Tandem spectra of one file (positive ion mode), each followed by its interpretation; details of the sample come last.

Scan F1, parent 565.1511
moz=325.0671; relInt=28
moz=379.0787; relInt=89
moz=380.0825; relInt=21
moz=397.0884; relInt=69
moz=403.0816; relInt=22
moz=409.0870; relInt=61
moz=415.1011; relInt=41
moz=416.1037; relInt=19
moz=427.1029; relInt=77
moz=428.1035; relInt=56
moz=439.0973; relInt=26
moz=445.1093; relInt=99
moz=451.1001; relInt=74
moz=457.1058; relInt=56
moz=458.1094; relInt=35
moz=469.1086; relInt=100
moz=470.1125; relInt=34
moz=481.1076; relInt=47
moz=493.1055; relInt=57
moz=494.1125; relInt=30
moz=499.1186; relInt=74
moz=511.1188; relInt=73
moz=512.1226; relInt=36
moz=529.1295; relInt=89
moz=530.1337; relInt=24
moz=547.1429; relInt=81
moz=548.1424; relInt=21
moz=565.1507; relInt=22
Isoschaftoside, O=c1cc(-c2ccc(O)cc2)oc2c(C3OC(CO)C(O)C(O)C3O)c(O)c(C3OCC(O)C(O)C3O)c(O)c12 or a close isomer (C26H28O14, [M+H]+). Confidence 0.99. Elutes at 21.0 min.
Annotated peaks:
325.0671 C18H13O6+
397.0884 C21H17O8+
403.0816 C16H19O12+
415.1011 C21H19O9+
427.1029 C15H23O14+
439.0973 C23H19O9+
445.1093 C22H21O10+
451.1001 C24H19O9+
469.1086 C24H21O10+
481.1076 C25H21O10+
493.1055 C26H21O10+
499.1186 C25H23O11+
511.1188 C26H23O11+
529.1295 C26H25O12+
547.1429 C26H27O13+
565.1507 C26H29O14+ (precursor)

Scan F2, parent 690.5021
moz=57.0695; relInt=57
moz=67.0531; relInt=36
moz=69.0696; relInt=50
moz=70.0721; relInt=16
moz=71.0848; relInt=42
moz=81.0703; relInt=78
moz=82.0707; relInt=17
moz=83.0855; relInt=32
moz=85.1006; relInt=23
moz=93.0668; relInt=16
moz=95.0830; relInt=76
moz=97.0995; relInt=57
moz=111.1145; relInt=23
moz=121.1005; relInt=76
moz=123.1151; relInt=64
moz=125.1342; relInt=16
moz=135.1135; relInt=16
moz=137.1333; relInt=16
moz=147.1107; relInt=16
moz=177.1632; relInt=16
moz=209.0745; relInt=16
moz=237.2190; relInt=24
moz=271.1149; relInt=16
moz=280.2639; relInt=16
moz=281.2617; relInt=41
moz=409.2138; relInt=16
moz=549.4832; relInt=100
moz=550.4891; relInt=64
PE 32:1, C37H72NO8P, [M+H]+; phosphatidylethanolamine by its class-specific fragments. Only the total of carbons and double bonds is known. Elutes at 30.3 min.
Annotated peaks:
57.0695 C4H9+
67.0531 C5H7+
69.0696 C5H9+
71.0848 C5H11+
81.0703 C6H9+
83.0855 C6H11+
85.1006 C6H13+
97.0995 C7H13+
121.1005 C9H13+
123.1151 C9H15+
177.1632 C13H21+
237.2190 C16H29O+
549.4832 C35H65O4+
550.4891 C31H69NO4P+

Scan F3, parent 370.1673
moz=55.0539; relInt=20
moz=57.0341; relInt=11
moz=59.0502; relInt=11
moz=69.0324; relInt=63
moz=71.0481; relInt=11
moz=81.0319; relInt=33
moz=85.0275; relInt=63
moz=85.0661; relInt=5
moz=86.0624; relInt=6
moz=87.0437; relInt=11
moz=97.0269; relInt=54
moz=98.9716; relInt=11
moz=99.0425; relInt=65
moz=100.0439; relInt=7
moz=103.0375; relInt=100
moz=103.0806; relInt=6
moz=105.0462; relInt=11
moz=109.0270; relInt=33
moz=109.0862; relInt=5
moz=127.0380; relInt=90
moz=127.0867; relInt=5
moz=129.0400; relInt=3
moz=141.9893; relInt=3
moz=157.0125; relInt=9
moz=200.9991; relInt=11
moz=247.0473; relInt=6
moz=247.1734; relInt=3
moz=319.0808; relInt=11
C14H28NO10+; most likely C14H24O10 as [M+NH4]+. No structure assigned. Confidence 0.97. Elutes at 5.0 min.
Annotated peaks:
55.0539 C4H7+
57.0341 C3H5O+
69.0324 C4H5O+
71.0481 C4H7O+
81.0319 C5H5O+
85.0275 C4H5O2+
87.0437 C4H7O2+
97.0269 C5H5O2+
99.0425 C5H7O2+
103.0375 C4H7O3+
109.0270 C6H5O2+
127.0380 C6H7O3+
157.0125 C6H5O5+

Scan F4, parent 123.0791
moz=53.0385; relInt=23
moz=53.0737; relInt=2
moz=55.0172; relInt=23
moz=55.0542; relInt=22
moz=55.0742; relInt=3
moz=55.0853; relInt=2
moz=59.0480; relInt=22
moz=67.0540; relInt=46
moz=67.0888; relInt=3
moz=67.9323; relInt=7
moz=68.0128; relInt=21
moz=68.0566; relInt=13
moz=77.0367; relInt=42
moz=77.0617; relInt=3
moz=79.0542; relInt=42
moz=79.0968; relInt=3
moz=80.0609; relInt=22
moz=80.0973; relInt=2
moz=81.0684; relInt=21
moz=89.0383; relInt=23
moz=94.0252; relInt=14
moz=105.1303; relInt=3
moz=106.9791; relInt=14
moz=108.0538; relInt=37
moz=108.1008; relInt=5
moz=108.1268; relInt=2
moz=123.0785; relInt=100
The ion is C8H11O+. Confidence 0.98. Elutes at 35.9 min.
Ranked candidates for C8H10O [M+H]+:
2,3-dimethylphenol, Cc1cccc(O)c1C: 0.06
2,5-dimethylphenol, Cc1ccc(C)c(O)c1: 0.05
2,4-dimethylphenol, Cc1ccc(O)c(C)c1: 0.04
not listed: 0.85
Annotated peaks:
53.0385 C4H5+
55.0172 C3H3O+
55.0542 C4H7+
59.0480 C3H7O+
67.0540 C5H7+
79.0542 C6H7+
81.0684 C6H9+
89.0383 C7H5+
123.0785 C8H11O+ (precursor)

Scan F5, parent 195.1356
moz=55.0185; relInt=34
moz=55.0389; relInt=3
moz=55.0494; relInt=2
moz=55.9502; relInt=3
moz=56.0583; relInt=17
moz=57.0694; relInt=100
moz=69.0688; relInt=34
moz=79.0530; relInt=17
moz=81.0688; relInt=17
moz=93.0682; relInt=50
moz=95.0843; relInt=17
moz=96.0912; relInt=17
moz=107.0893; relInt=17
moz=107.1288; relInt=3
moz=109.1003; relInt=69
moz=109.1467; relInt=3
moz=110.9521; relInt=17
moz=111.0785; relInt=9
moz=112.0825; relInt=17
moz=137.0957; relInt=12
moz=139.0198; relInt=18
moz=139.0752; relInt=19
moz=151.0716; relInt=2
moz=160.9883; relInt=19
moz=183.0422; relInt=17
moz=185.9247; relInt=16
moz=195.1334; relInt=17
The ion is C12H19O2+. Confidence 0.90. Elutes at 27.7 min.
Ranked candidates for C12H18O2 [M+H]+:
C=C(C)C1CC=C(C)C(OC(C)=O)C1: 0.23
5,9-dimethyldeca-2,4,8-trienoic acid, CC(C)=CCCC(C)=CC=CC(=O)O: 0.04
C=C1C(OC(C)=O)CC2(C(C)C)CC12: 0.03
not listed: 0.70
Annotated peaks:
57.0694 C4H9+
69.0688 C5H9+
79.0530 C6H7+
81.0688 C6H9+
93.0682 C7H9+
95.0843 C7H11+
109.1003 C8H13+
111.0785 C7H11O+
137.0957 C9H13O+
139.0752 C8H11O2+

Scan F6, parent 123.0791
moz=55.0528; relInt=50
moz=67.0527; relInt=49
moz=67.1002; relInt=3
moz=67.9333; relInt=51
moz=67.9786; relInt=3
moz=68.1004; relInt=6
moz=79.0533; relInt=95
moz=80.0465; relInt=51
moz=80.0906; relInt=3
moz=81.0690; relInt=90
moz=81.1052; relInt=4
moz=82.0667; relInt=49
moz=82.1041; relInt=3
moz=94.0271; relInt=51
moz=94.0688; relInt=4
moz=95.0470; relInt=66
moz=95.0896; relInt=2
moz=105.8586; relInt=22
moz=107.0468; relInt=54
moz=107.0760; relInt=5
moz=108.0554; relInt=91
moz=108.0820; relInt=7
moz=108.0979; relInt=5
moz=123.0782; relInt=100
The ion is C8H11O+. Confidence 0.96. Elutes at 35.1 min.
Ranked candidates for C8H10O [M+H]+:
6,7-dimethyl-2-oxabicyclo[3.2.0]hepta-1(5),3-diene, CC1c2ccoc2C1C: 0.14
cyclohepta-1,3-diene-1-carbaldehyde, O=CC1=CC=CCCC1: 0.06
octa-3,5-dien-7-yn-2-ol, C#CC=CC=CC(C)O: 0.05
not listed: 0.75
Annotated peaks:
55.0528 C4H7+
67.0527 C5H7+
79.0533 C6H7+
81.0690 C6H9+
108.0554 C7H8O+•
123.0782 C8H11O+ (precursor)

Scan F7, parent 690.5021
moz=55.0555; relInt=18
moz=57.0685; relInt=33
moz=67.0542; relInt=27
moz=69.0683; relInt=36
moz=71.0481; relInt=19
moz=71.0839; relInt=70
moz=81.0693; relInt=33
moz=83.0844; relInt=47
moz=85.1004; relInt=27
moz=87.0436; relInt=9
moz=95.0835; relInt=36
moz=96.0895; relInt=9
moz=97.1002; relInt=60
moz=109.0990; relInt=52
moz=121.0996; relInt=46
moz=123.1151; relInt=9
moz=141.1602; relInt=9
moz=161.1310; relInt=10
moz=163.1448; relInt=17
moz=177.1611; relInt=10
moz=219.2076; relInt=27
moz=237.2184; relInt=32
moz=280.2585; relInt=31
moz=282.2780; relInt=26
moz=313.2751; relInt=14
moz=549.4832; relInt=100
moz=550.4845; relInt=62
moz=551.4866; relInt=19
phosphatidylethanolamine; PE 32:1; C37H72NO8P; [M+H]+. Only the total of carbons and double bonds is known. Elutes at 32.9 min.
Annotated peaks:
57.0685 C4H9+
67.0542 C5H7+
69.0683 C5H9+
71.0481 C4H7O+
71.0839 C5H11+
81.0693 C6H9+
83.0844 C6H11+
85.1004 C6H13+
87.0436 C4H7O2+
97.1002 C7H13+
121.0996 C9H13+
123.1151 C9H15+
161.1310 C12H17+
177.1611 C13H21+
219.2076 C16H27+
237.2184 C16H29O+
282.2780 C18H36NO+
313.2751 C22H35N+•
549.4832 C35H65O4+

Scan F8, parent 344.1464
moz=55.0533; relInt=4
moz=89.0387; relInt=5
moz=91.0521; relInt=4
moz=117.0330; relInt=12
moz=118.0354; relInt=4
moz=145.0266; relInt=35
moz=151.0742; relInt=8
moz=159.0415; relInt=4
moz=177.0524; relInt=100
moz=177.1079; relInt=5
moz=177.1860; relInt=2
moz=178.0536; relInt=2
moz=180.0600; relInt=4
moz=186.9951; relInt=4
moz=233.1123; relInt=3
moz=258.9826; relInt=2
Tentative: n-feruloyl-3-methoxytyramine (C19H21NO5, [M+H]+), COc1cc(C=CC(O)=NCCc2ccc(O)c(OC)c2)ccc1O, or a close isomer. Compound class: Phenylpropanoids and polyketides > Cinnamic acids and derivatives. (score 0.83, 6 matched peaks). Elutes at 23.7 min.
Annotated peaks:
117.0330 C8H5O+
145.0266 C9H5O2+
151.0742 C9H11O2+
177.0524 C10H9O3+

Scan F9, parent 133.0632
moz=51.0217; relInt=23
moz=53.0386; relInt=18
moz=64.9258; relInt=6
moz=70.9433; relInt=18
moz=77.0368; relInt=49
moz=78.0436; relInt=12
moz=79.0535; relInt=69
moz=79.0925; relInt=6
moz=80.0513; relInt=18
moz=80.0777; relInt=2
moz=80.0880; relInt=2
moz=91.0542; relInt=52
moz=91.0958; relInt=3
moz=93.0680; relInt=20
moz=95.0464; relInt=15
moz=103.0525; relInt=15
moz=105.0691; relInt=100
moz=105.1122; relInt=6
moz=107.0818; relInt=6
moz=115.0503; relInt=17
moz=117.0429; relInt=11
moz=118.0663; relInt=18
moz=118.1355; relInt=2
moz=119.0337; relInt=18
The ion is C9H9O+. Confidence 0.90. Elutes at 24.9 min.
Annotated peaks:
51.0217 C4H3+
53.0386 C4H5+
79.0535 C6H7+
91.0542 C7H7+
103.0525 C8H7+
105.0691 C8H9+

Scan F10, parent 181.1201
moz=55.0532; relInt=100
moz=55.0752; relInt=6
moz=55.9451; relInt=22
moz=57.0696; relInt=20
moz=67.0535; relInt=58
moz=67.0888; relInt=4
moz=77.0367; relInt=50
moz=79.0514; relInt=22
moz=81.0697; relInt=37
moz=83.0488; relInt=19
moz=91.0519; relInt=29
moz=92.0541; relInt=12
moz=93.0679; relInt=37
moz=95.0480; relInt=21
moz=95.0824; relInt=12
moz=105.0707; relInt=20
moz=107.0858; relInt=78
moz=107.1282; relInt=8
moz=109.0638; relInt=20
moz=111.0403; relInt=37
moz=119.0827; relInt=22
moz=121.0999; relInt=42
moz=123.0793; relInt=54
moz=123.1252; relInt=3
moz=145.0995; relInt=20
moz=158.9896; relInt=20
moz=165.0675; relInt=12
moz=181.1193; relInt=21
C11H17O2+; most likely C11H16O2 as [M+H]+. No structure assigned. Confidence 1.00. Elutes at 26.0 min.
Ranked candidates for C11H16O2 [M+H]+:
Dihydroactinidiolide, CC1(C)CCCC2(C)OC(=O)C=C12: 0.45
not listed: 0.55
Annotated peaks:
55.0532 C4H7+
57.0696 C4H9+
67.0535 C5H7+
81.0697 C6H9+
83.0488 C5H7O+
95.0480 C6H7O+
109.0638 C7H9O+
121.0999 C9H13+
123.0793 C8H11O+
145.0995 C11H13+
181.1193 C11H17O2+ (precursor)

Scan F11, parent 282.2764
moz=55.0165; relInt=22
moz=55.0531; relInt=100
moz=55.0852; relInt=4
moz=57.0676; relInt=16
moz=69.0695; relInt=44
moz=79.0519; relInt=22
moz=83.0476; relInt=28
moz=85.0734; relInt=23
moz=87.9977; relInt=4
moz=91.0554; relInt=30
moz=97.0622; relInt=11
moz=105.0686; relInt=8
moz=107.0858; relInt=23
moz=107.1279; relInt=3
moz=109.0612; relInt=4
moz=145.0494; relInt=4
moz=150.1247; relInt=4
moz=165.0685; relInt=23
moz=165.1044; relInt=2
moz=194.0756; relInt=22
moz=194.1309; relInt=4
The ion is C18H36NO+. Confidence 0.99. Elutes at 36.6 min.
Annotated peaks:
55.0165 C3H3O+
55.0531 C4H7+
69.0695 C5H9+
83.0476 C5H7O+
105.0686 C8H9+

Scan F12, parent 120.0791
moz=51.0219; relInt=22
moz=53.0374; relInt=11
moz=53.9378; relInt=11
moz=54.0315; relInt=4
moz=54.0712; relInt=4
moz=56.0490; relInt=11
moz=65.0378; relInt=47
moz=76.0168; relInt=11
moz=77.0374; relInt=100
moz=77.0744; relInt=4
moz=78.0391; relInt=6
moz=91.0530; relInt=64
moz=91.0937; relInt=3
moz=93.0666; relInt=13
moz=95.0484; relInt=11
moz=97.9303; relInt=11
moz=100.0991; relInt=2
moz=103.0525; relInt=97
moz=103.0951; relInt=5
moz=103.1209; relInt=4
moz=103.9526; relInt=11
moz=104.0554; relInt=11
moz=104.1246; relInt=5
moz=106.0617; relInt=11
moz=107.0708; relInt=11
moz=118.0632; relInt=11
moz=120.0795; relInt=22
The ion is C8H10N+. Confidence 0.92. Elutes at 3.3 min.
Annotated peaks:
51.0219 C4H3+
53.0374 C4H5+
56.0490 C3H6N+
65.0378 C5H5+
77.0374 C6H5+
91.0530 C7H7+
103.0525 C8H7+
120.0795 C8H10N+ (precursor)

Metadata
Organism: Brachypodium distachyon
Instrument: 6520 Quadrupole Time-of-Flight LC/MS
Sample metadata: strain: Bd21 and SBW25; material: plant growth solution
Project: Exometabolome of Brachypodium and rhizosphere Pseudomonas fluorescens with and without Fe
